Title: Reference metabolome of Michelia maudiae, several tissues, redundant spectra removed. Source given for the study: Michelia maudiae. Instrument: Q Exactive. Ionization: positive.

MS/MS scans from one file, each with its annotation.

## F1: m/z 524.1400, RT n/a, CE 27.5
major (over 50%): 163.039 [C9H7O3+]
minor (up to 15%): 135.044 [C8H7O2+] 145.028 [C9H5O2+] 325.092 [C15H17O8+ (C8H9NO5 lost)] 117.034 [C8H5O+] 117.055 [C5H9O3+] 89.039 [C7H5+] 97.029
Identity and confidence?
Tentative composition C23H26NO13+. Estimated probability 0.80.

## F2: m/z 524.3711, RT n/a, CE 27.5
major (over 50%): 104.107 [C5H14NO+] 184.073 [C5H15NO4P+] 86.097 [C5H12N+]
moderate (15 to 50%): 524.371 [C26H55NO7P+ (precursor)] 125.000 [C2H6O4P+] 60.082 [C3H10N+]
minor (up to 15%): 506.361 [C26H53NO6P+ (H2O lost)] 71.074 98.985 57.071
Identity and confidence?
Lipid: LPC 18:0 (C26H54NO7P, [M+H]+).

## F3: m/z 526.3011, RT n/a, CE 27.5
major (over 50%): 72.045 [C3H6NO+] 298.165 [C15H24NO5+] 211.133 [C12H19O3+] 81.034 [C5H5O+]
moderate (15 to 50%): 285.170 [C15H25O5+] 193.122 [C12H17O2+] 91.055 [C7H7+] 81.071 [C6H9+] 79.055 [C6H7+] 67.055 [C5H7+] 55.055 [C4H7+] 95.050 [C6H7O+] 83.086 [C6H11+] 508.290 [C27H42NO8+ (H2O lost)]
Annotation?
Composition C27H44NO9+; not identified further. Estimated probability 0.98.

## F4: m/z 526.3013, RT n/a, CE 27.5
major (over 50%): 72.045 [C3H6NO+] 298.165 [C15H24NO5+] 211.133 [C12H19O3+] 81.034 [C5H5O+]
moderate (15 to 50%): 193.122 [C12H17O2+] 81.071 [C6H9+] 79.055 [C6H7+] 285.170 [C15H25O5+] 91.055 [C7H7+] 55.055 [C4H7+] 105.070 [C8H9+] 67.055 [C5H7+] 95.050 [C6H7O+] 267.159 [C15H23O4+]
Identity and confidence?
Composition C27H44NO9+; not identified further. Estimated probability 0.98.

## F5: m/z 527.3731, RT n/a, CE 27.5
major (over 50%): 527.373 [C33H51O5+ (precursor)]
moderate (15 to 50%): 67.055 [C5H7+] 81.071 [C6H9+] 79.055 [C6H7+]
minor (up to 15%): 131.086 [C10H11+] 93.070 [C7H9+] 91.055 [C7H7+] 105.070 [C8H9+] 143.085 [C11H11+] 55.055 [C4H7+] 95.086 [C7H11+] 157.101 [C12H13+] 435.326 [C30H43O2+ (C3H8O3 lost)] 145.101 [C11H13+]
Best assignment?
Composition C33H51O5+; not identified further. Estimated probability 0.97.

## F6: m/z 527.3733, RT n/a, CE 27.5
major (over 50%): 527.373 [C33H51O5+ (precursor)]
moderate (15 to 50%): 81.071 [C6H9+] 67.055 [C5H7+]
minor (up to 15%): 131.086 [C10H11+] 91.055 [C7H7+] 93.070 [C7H9+] 143.086 [C11H11+] 95.086 [C7H11+] 105.070 [C8H9+] 157.101 [C12H13+] 145.101 [C11H13+] 129.070 [C10H9+] 79.055 [C6H7+] 435.326 [C30H43O2+ (C3H8O3 lost)]
What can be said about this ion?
Composition C33H51O5+; not identified further. Estimated probability 0.97.

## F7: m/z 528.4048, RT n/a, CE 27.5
major (over 50%): 234.185 [C15H24NO+] 81.071 [C6H9+] 277.216 [C18H29O2+] 67.055 [C5H7+] 93.070 [C7H9+] 95.086 [C7H11+] 79.055 [C6H7+]
moderate (15 to 50%): 107.086 [C8H11+] 91.055 [C7H7+] 105.070 [C8H9+] 69.071 [C5H9+] 55.055 [C4H7+] 119.086 [C9H11+] 295.227 [C18H31O3+]
Identity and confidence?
Composition C33H54NO4+; not identified further. Estimated probability 0.95.

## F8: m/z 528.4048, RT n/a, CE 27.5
major (over 50%): 81.071 [C6H9+] 234.185 [C15H24NO+] 67.055 [C5H7+] 277.216 [C18H29O2+] 93.070 [C7H9+] 95.086 [C7H11+]
moderate (15 to 50%): 55.055 [C4H7+] 79.055 [C6H7+] 91.055 [C7H7+] 107.086 [C8H11+] 105.070 [C8H9+] 69.071 [C5H9+] 295.227 [C18H31O3+] 119.086 [C9H11+]
What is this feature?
Composition C33H54NO4+; not identified further. Estimated probability 0.95.

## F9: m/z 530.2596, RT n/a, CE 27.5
major (over 50%): 147.044 [C9H7O2+]
moderate (15 to 50%): 187.133 [C10H19O3+]
minor (up to 15%): 119.049 [C8H7O+] 85.065 [C5H9O+] 133.101 [C10H13+] 91.055 [C7H7+] 71.050 [C4H7O+] 333.169 [C19H25O5+ (C6H15NO6 lost)] 169.122 [C10H17O2+] 151.112 [C10H15O+] 105.070 [C8H9+] 67.055 [C5H7+] 109.101 81.070
Identity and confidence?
C25H40NO11+; most likely C25H36O11 as [M+NH4]+. No structure assigned. Estimated probability 0.97.

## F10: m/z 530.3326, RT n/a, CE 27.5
major (over 50%): 211.133 [C12H19O3+] 285.169 [C15H25O5+] 81.034 [C5H5O+] 193.122 [C12H17O2+]
moderate (15 to 50%): 495.295 [C27H43O8+ (H2O + NH3 lost)] 91.055 [C7H7+] 105.070 [C8H9+] 85.029 [C4H5O2+] 81.071 [C6H9+] 95.050 [C6H7O+] 67.055 [C5H7+] 267.159 [C15H23O4+] 79.055 [C6H7+] 83.086 [C6H11+]
What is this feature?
C27H48NO9+; most likely C27H44O9 as [M+NH4]+. No structure assigned. Estimated probability 0.97.

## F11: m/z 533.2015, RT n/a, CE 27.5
major (over 50%): 167.070 [C9H11O3+]
moderate (15 to 50%): 341.138 [C20H21O5+ (C7H12O6 lost)] 187.075 [C12H11O2+] 175.075 [C11H11O2+]
minor (up to 15%): 353.138 [C21H21O5+ (C6H12O6 lost)] 107.050 161.060 [C10H9O2+] 321.112 [C20H17O4+] 199.075 [C13H11O2+] 191.070 [C11H11O3+] 309.113 [C19H17O4+] 281.118 [C18H17O3+] 129.070 [C10H9+] 159.081 [C11H11O+]
Which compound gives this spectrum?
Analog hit: Dehydrodiconiferyl alcohol 4-O-beta-D-glucopyranoside | COc1cc(C2Oc3c(OC)cc(C=CCO)cc3C2CO)ccc1OC1OC(CO)C(O)C(O)C1O | [M+H-H2O]+ | delta +30.0106 | +CH2O. Ion formula C27H33O11+. Treat the relationship as a lead only.

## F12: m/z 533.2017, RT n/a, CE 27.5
major (over 50%): 167.070 [C9H11O3+]
moderate (15 to 50%): 175.076 [C11H11O2+] 353.138 [C21H21O5+ (C6H12O6 lost)] 107.049 341.138 [C20H21O5+ (C7H12O6 lost)] 193.086 187.075 [C12H11O2+]
minor (up to 15%): 321.113 [C20H17O4+] 85.029 [C4H5O2+] 199.075 [C13H11O2+] 191.070 [C11H11O3+] 161.060 [C10H9O2+] 289.084 261.091 [C18H13O2+]
What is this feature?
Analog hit: Dehydrodiconiferyl alcohol 4-O-beta-D-glucopyranoside | COc1cc(C2Oc3c(OC)cc(C=CCO)cc3C2CO)ccc1OC1OC(CO)C(O)C(O)C1O | [M+H-H2O]+ | delta +30.0106 | +CH2O. Ion formula C27H33O11+. The formula is firmer than the structure.
